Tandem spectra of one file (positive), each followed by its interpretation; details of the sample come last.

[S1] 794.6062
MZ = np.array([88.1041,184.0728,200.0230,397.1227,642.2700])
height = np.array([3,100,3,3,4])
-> ether phosphatidylcholine; PC O-38:5; C46H84NO7P; [M+H]+. Retention 2750 s.
Annotated peaks: 184.0728 C5H15NO4P+

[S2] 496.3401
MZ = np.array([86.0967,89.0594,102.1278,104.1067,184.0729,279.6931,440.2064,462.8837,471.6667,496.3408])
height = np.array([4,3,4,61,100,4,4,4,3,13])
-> LPC 16:0, C24H50NO7P, [M+H]+; lysophosphatidylcholine by its class-specific fragments. Retention 2751 s.
Annotated peaks: 86.0967 C5H12N+ | 104.1067 C5H14NO+ | 184.0729 C5H15NO4P+ | 496.3408 precursor

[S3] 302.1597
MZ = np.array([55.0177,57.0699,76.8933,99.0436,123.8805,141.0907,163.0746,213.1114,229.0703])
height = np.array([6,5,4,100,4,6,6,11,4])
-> Ion formula C14H24NO6+; adduct and structure open. Retention 2752 s.
Annotated peaks: 55.0177 C3H3O+ | 57.0699 C4H9+ | 99.0436 C5H7O2+ | 141.0907 C8H13O2+ | 163.0746 C10H11O2+ | 213.1114 C11H17O4+ loss of C3H7NO2 | 229.0703 C10H13O6+ loss of C4H11N

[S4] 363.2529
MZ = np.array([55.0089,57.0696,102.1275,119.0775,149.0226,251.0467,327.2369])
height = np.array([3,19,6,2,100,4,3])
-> C22H35O4+; most likely C22H34O4 as [M+H]+. No structure assigned. Likely class: Benzene and substituted derivatives. Retention 2754 s.
Annotated peaks: 57.0696 C4H9+ | 149.0226 C8H5O3+
Structure candidates for C22H34O4 [M+H]+, most likely first: 30% Diheptyl phthalate, CCCCCCCOC(=O)c1ccccc1C(=O)OCCCCCCC | 13% Diisoheptyl phthalate, CC(C)CCCCOC(=O)c1ccccc1C(=O)OCCCCC(C)C | 4% Hexyl octyl phthalate, CCCCCCCCOC(=O)c1ccccc1C(=O)OCCCCCC | 3% 2-tetradecoxycarbonylbenzoic acid, CCCCCCCCCCCCCCOC(=O)c1ccccc1C(=O)O | 3% 2-(12-methyltridecoxycarbonyl)benzoic acid, CC(C)CCCCCCCCCCCOC(=O)c1ccccc1C(=O)O | 47% something else

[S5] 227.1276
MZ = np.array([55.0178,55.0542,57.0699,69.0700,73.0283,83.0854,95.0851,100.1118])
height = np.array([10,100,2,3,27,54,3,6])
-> Ion formula C12H19O4+; adduct and structure open. Retention 2754 s.
Annotated peaks: 55.0178 C3H3O+ | 55.0542 C4H7+ | 73.0283 C3H5O2+ | 83.0854 C6H11+

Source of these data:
Source: Homo sapiens
Instrument: Orbitrap Eclipse
Preparation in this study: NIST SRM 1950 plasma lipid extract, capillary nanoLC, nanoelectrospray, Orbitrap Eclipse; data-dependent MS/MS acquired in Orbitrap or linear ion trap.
Sample metadata: material: plasma (NIST SRM 1950 reference material)
Dataset: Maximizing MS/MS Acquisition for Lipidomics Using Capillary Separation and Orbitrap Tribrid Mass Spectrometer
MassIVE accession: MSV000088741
